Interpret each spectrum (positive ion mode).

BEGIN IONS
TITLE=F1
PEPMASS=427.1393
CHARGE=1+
118.0320 48 C4H8NOS+
134.0270 86 C4H8NO2S+
136.0617 999 C5H6N5+
137.0651 32
144.0655 594 C6H10NO3+
160.0427 65 C6H10NO2S+
169.0317 68 C8H9O2S+
176.0375 57 C6H10NO3S+
186.0583 106 C8H12NO2S+
232.0638 69 C9H14NO4S+
256.0637 40 C11H14NO4S+
274.0742 34
END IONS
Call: C16H23N6O6S+; most likely C16H22N6O6S as [M+H]+. No structure assigned. Retention time: 42 s.
Candidates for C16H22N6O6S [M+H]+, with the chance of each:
CC(=O)NC(CCSCC1OC(n2cnc3c(N)ncnc32)C(O)C1O)C(=O)O (in silico): 0.21
something else: 0.79

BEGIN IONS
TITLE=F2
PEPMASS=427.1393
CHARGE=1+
118.0322 37
134.0270 84 C4H8NO2S+
136.0618 999 C5H6N5+
144.0655 558 C6H10NO3+
160.0427 65 C6H10NO2S+
169.0317 59 C8H9O2S+
176.0376 57 C6H10NO3S+
186.0583 100 C8H12NO2S+
232.0638 67 C9H14NO4S+
256.0638 34
274.0745 36
END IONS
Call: C16H23N6O6S+; most likely C16H22N6O6S as [M+H]+. No structure assigned. Class: 5'-deoxyribonucleosides. Retention time: 47 s.
Candidates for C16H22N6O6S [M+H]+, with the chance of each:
CC(=O)NC(CCSCC1OC(n2cnc3c(N)ncnc32)C(O)C1O)C(=O)O (in silico): 0.21
something else: 0.79

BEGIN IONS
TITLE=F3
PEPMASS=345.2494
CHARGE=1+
128.1070 98 C7H14NO+
168.1019 43 C9H14NO2+
185.1284 357 C9H17N2O2+
201.1233 91 C9H17N2O3+
227.1391 999 C11H19N2O3+
228.1424 58
231.0975 75
243.1341 87 C11H19N2O4+
345.2497 546 C16H33N4O4+ precursor
END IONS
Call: C16H33N4O4+; most likely C16H32N4O4 as [M+H]+. No structure assigned. Retention time: 49 s.
Candidates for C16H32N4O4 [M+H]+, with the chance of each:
CC(=O)NCCCCCNC(=O)CCC(=O)N(O)CCCCCN (in silico): 0.19
something else: 0.81

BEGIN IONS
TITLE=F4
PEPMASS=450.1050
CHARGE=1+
159.0278 999
166.0474 63 C6H9NNaO3+
198.0196 73 C6H9NNaO3S+
296.0564 210 C11H15NNaO5S+
314.0668 213 C11H17NNaO6S+
450.1054 679 C16H21N5NaO7S+ precursor
END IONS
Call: C16H21N5NaO7S+; most likely C16H21N5O7S as [M+Na]+. No structure assigned. Class: 5'-deoxyribonucleosides. Retention time: 50 s.
Candidates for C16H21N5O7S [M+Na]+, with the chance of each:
CC(=O)NC(CCSCC1OC(n2cnc3c(O)ncnc32)C(O)C1O)C(=O)O (in silico): 0.10
something else: 0.90

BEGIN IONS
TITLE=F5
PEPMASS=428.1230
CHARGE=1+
118.0320 63 C4H8NOS+
134.0269 145 C4H8NO2S+
137.0457 46 C5H5N4O+
144.0654 999 C6H10NO3+
145.0686 36
160.0426 81 C6H10NO2S+
169.0317 97 C8H9O2S+
176.0375 81 C6H10NO3S+
186.0582 153 C8H12NO2S+
214.0531 37
228.0688 32
232.0637 93 C9H14NO4S+
256.0636 49 C11H14NO4S+
274.0741 36
END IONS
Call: C16H22N5O7S+; most likely C16H21N5O7S as [M+H]+. No structure assigned. Class: 5'-deoxyribonucleosides. Retention time: 51 s.
Candidates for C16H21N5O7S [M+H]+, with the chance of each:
CC(=O)NC(CCSCC1OC(n2cnc3c(O)ncnc32)C(O)C1O)C(=O)O (in silico): 0.22
something else: 0.78

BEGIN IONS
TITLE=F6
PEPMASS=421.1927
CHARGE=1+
100.0757 82 C5H10NO+
115.0866 66 C5H11N2O+
116.0706 313 C5H10NO2+
133.0971 999 C5H13N2O2+
168.0656 96 C8H10NO3+
183.0765 90 C8H11N2O3+
193.0607 471 C9H9N2O3+
201.0869 205 C8H13N2O4+
211.0714 231 C9H11N2O4+
228.0978 76 C9H14N3O4+
229.0821 97 C9H13N2O5+
235.0714 137
243.0976 587 C10H15N2O5+
246.1085 128 C9H16N3O5+
253.0819 109
261.1080 138 C10H17N2O6+
288.1189 100
325.1506 287 C14H21N4O5+ (C2H8O4 lost)
328.1504 100 C14H22N3O6+ (C2H7NO3 lost)
343.1612 632 C14H23N4O6+ (C2H6O3 lost)
344.1646 48
361.1718 831 C14H25N4O7+ (C2H4O2 lost)
362.1749 81
367.1617 81
375.1873 158
385.1719 187
403.1824 680 C16H27N4O8+ (H2O lost)
404.1856 70
END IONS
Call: C16H28N4O9, [M+H]+: Schizokinen or an isomer (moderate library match). CC(=O)N(O)CCCNC(=O)CC(O)(CC(=O)NCCCN(O)C(C)=O)C(=O)O. Class: Lipids and lipid-like molecules > Fatty Acyls. Retention time: 53 s.

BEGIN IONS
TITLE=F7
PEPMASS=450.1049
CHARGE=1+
159.0277 999 C5H4N4NaO+
166.0475 62 C6H9NNaO3+
198.0194 74
296.0563 249 C11H15NNaO5S+
314.0667 242 C11H17NNaO6S+
450.1053 746 C16H21N5NaO7S+ precursor
END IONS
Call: C16H21N5NaO7S+; most likely C16H21N5O7S as [M+Na]+. No structure assigned. Class: 5'-deoxyribonucleosides. Retention time: 55 s.
Candidates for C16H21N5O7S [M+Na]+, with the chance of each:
CC(=O)NC(CCSCC1OC(n2cnc3c(O)ncnc32)C(O)C1O)C(=O)O (in silico): 0.10
something else: 0.90

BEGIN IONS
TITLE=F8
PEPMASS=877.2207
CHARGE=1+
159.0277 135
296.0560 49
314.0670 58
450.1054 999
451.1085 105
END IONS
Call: C32H42N10NaO14S2+; most likely C16H21N5O7S as [2M+Na]+. No structure assigned. This ion alone may not settle the call. Retention time: 57 s.

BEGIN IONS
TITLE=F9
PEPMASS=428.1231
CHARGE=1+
118.0320 63 C4H8NOS+
134.0269 145 C4H8NO2S+
137.0457 51 C5H5N4O+
144.0654 999 C6H10NO3+
145.0686 36
160.0426 83 C6H10NO2S+
169.0317 100 C8H9O2S+
176.0375 81 C6H10NO3S+
186.0582 159 C8H12NO2S+
214.0530 36
228.0688 34
232.0637 94 C9H14NO4S+
256.0636 52 C11H14NO4S+
274.0741 37
END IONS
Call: C16H22N5O7S+; most likely C16H21N5O7S as [M+H]+. No structure assigned. Class: 5'-deoxyribonucleosides. Retention time: 58 s.
Candidates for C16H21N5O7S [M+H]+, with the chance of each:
CC(=O)NC(CCSCC1OC(n2cnc3c(O)ncnc32)C(O)C1O)C(=O)O (in silico): 0.22
something else: 0.78

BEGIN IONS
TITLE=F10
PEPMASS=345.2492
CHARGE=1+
128.1069 101 C7H14NO+
168.1021 51 C9H14NO2+
185.1284 331 C9H17N2O2+
201.1233 60 C9H17N2O3+
227.1390 999 C11H19N2O3+
228.1428 59
243.1340 34
345.2498 447 C16H33N4O4+ precursor
END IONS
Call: C16H33N4O4+; most likely C16H32N4O4 as [M+H]+. No structure assigned. Retention time: 59 s.
Candidates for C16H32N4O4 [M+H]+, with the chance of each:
CC(=O)NCCCCCNC(=O)CCC(=O)N(O)CCCCCN (in silico): 0.19
something else: 0.81

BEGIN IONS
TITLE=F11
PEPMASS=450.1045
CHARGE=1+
159.0277 999 C5H4N4NaO+
166.0474 58 C6H9NNaO3+
198.0193 71
296.0562 218 C11H15NNaO5S+
314.0666 229 C11H17NNaO6S+
450.1052 698 C16H21N5NaO7S+ precursor
END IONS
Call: C16H21N5NaO7S+; most likely C16H21N5O7S as [M+Na]+. No structure assigned. Class: 5'-deoxyribonucleosides. Retention time: 66 s.
Candidates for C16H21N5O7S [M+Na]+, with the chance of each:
CC(=O)NC(CCSCC1OC(n2cnc3c(O)ncnc32)C(O)C1O)C(=O)O (in silico): 0.10
something else: 0.90

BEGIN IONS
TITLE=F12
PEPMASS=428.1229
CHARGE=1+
118.0321 63 C4H8NOS+
134.0270 137 C4H8NO2S+
137.0457 53 C5H5N4O+
144.0655 999 C6H10NO3+
145.0687 33
160.0427 80 C6H10NO2S+
169.0317 98 C8H9O2S+
176.0376 83 C6H10NO3S+
186.0583 150 C8H12NO2S+
214.0531 37
232.0638 93 C9H14NO4S+
256.0636 48 C11H14NO4S+
274.0742 39
END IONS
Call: C16H22N5O7S+; most likely C16H21N5O7S as [M+H]+. No structure assigned. Class: 5'-deoxyribonucleosides. Retention time: 68 s.
Candidates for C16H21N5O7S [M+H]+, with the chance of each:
CC(=O)NC(CCSCC1OC(n2cnc3c(O)ncnc32)C(O)C1O)C(=O)O (in silico): 0.22
something else: 0.78

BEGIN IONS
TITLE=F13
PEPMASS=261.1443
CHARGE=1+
100.0393 76 C4H6NO2+
102.0913 268 C5H12NO+
119.1179 49 C5H15N2O+
144.1019 234 C7H14NO2+
154.0862 72 C8H12NO2+
161.1284 69 C7H17N2O2+
165.1022 96 C9H13N2O+ (C2H8O4 lost)
201.1233 999 C9H17N2O3+ (C2H4O2 lost)
202.1268 64
219.1339 232 C9H19N2O4+ (C2H2O lost)
243.1339 519 C11H19N2O4+ (H2O lost)
244.1376 35
261.1444 67 C11H21N2O5+ precursor
END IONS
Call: C11H21N2O5+; most likely C11H20N2O5 as [M+H]+. No structure assigned. Class: Fatty Acyls. Retention time: 85 s.
Candidates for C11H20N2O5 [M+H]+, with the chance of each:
CC(=O)N(O)CCCCCNC(=O)CCC(=O)O (in silico): 0.20
something else: 0.80

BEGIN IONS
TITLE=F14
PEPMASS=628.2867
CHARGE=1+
129.1019 7 C6H13N2O+
138.0548 10
245.0582 6 C12H10ClN4+
284.0819 7
313.0847 10
328.0716 10 C19H10N3O3+
329.0791 33 C16H14ClN4O2+
355.1433 7 C23H19N2O2+
411.1455 25
428.1717 139
429.1747 16
454.1496 23 C25H23ClF2N3O+
455.1553 12
482.1833 25 C29H29ClF2O2+•
510.1767 110
511.1798 19
511.2441 13 C29H34ClF2N4+
512.1931 12
527.2030 10 C28H30ClF2N4O2+
528.1879 37
554.2498 13
555.2548 6
582.2810 9 C32H39ClF2N5O+ (CH2O2 lost)
592.2679 6
610.2778 41 C33H39ClF2N5O2+ (H2O lost)
611.2580 44 C33H38ClF2N4O3+ (NH3 lost)
612.2616 7
628.2879 999 C33H41ClF2N5O3+ precursor
END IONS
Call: Formula C33H40ClF2N5O3 ([M+H]+), rings plus double bonds: 15. No structure assigned. Retention time: 96 s.

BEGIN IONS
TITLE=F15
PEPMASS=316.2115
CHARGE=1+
102.0913 999 C5H12NO+
103.0947 31
123.1168 196 C9H15+
128.1070 31
316.2118 891 C16H30NO5+ precursor
END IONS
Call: C16H30NO5+; most likely C16H29NO5 as [M+H]+. No structure assigned. Class: Fatty Acyls. Retention time: 107 s.
Candidates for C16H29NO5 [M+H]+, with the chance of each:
COC(=O)CCC(=O)OCCN1C(C)(C)CC(O)CC1(C)C: 0.11
CC1(C)CC(OC(=O)CCCC(=O)O)CC(C)(C)N1CCO (in silico): 0.03
COC(=O)CCC(=O)OC1CC(C)(C)N(CCO)C(C)(C)C1 (in silico): 0.03
something else: 0.83

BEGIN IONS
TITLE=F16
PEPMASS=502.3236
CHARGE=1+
168.1019 107 C9H14NO2+
185.1284 149 C9H17N2O2+
200.0916 139 C9H14NO4+
201.1231 97 C9H17N2O3+
267.1339 335 C13H19N2O4+
285.1444 999 C13H21N2O5+
286.1477 90
302.2072 58 C14H28N3O4+
303.2390 254 C14H31N4O3+
318.2023 142 C14H28N3O5+
384.2129 313 C18H30N3O6+
385.2158 36
385.2443 59 C18H33N4O5+
502.3235 997 C23H44N5O7+ precursor
END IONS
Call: C23H44N5O7+; most likely C23H43N5O7 as [M+H]+. No structure assigned. Retention time: 113 s.

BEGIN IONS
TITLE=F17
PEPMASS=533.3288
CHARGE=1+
105.1022 48 C4H13N2O+
116.0706 41 C5H10NO2+
130.0862 118 C6H12NO2+
151.0866 34
169.0971 58 C8H13N2O2+
173.0920 86 C7H13N2O3+
183.1127 31
187.1077 523 C8H15N2O3+
201.1233 431 C9H17N2O3+
215.1026 169 C9H15N2O4+
229.1183 999 C10H17N2O4+
230.1217 59
243.1339 259 C11H19N2O4+
291.2026 157 C12H27N4O4+
305.2182 412 C13H29N4O4+
306.2218 32
319.2339 82 C14H31N4O4+
347.2288 92 C15H31N4O5+
387.2238 104 C17H31N4O6+
429.2343 139 C19H33N4O7+
533.3290 699 C23H45N6O8+ precursor
END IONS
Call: C23H45N6O8+; most likely C23H44N6O8 as [M+H]+. No structure assigned. Class: Fatty Acyls. Retention time: 115 s.

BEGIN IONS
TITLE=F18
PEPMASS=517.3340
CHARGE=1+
139.0866 35
140.0705 117 C7H10NO2+
157.0972 208 C7H13N2O2+
201.1233 261 C9H17N2O3+
243.1339 368 C11H19N2O4+
257.1971 51 C12H25N4O2+
258.1813 58 C12H24N3O3+
275.2077 979 C12H27N4O3+
276.2115 62
357.2133 80 C16H29N4O5+
361.2445 182 C16H33N4O5+
499.3242 49 C23H43N6O6+ (H2O lost)
517.3344 999 C23H45N6O7+ precursor
END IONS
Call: C23H45N6O7+; most likely C23H44N6O7 as [M+H]+. No structure assigned. Retention time: 118 s.

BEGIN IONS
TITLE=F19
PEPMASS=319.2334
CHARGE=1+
100.0392 66 C4H6NO2+
102.0913 139 C5H12NO+
119.1179 123 C5H15N2O+
154.0862 73 C8H12NO2+
165.1023 64 C9H13N2O+
201.1232 999 C9H17N2O3+
202.1267 50
319.2339 420 C14H31N4O4+ precursor
END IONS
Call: C14H31N4O4+; most likely C14H30N4O4 as [M+H]+. No structure assigned. Retention time: 122 s.
Candidates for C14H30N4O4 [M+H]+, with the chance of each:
NCCCCCN(O)C(=O)CCC(=O)NCCCCCNO (in silico): 0.17
NCCCCCN(O)C(=O)CCC(=O)N(O)CCCCCN (in silico): 0.04
something else: 0.79

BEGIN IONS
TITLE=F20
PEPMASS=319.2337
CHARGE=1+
100.0393 57 C4H6NO2+
102.0914 110 C5H12NO+
119.1180 119 C5H15N2O+
154.0863 76 C8H12NO2+
165.1023 70 C9H13N2O+
201.1233 999 C9H17N2O3+
202.1267 50
319.2341 414 C14H31N4O4+ precursor
END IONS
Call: Composition C14H31N4O4+; not identified further. May be an in-source fragment. Retention time: 127 s.

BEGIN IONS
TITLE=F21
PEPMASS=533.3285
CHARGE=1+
155.0815 96 C7H11N2O2+
165.1021 38
173.0920 122 C7H13N2O3+
201.1233 501 C9H17N2O3+
219.1339 68 C9H19N2O4+
243.1339 688 C11H19N2O4+
244.1373 52
273.1922 107 C12H25N4O3+
291.2025 999 C12H27N4O4+
292.2061 69
361.2448 127 C16H33N4O5+
373.2089 60 C16H29N4O6+
443.2498 32
515.3192 46 C23H43N6O7+ (H2O lost)
533.3293 231 C23H45N6O8+ precursor
END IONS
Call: C23H45N6O8+; most likely C23H44N6O8 as [M+H]+. No structure assigned. Class: Fatty Acyls. Retention time: 129 s.
Candidates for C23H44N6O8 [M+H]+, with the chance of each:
CC(=O)N(O)CCCCCNC(=O)CCC(=O)N(O)CCCCCNC(=O)CCC(=O)N(O)CCCN (in silico): 0.10
something else: 0.90

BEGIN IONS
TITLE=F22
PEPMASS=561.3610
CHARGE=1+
144.1021 32 C7H14NO2+ (*CCCCCN(O)C(C)=O)
154.0862 31 C8H12NO2+
165.1027 55 C9H13N2O+
183.1127 56 C9H15N2O2+
201.1233 644 C9H17N2O3+
202.1266 37
243.1340 999 C11H19N2O4+ (*C(=O)CCC(=O)NCCCCCN(O)C(C)=O)
244.1374 45
319.2340 502 C14H31N4O4+ (*N(O)CCCCCNC(=O)CCC(=O)N(O)CCCCCN)
320.2373 36
361.2452 58 C16H33N4O5+
401.2399 106 C18H33N4O6+
443.2500 99 C20H35N4O7+
561.3613 617 C25H49N6O8+ precursor
END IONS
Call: deferoxamine, C25H48N6O8, [M+H]+, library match (level 2). SMILES CC(=O)N(O)CCCCCNC(=O)CCC(=O)N(O)CCCCCNC(=O)CCC(=O)N(O)CCCCCN. Retention time: 131 s.

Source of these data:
Species: Streptomyces sp.
Mass spectrometer: Q Exactive
Preparation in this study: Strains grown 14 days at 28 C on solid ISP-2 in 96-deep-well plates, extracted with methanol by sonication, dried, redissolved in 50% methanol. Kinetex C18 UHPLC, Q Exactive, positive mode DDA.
Run details: method: C18 reversed phase, positive mode DDA, Q Exactive; material: culture extract; medium: ISP-2 agar; time: 14 days; extract: methanol
Data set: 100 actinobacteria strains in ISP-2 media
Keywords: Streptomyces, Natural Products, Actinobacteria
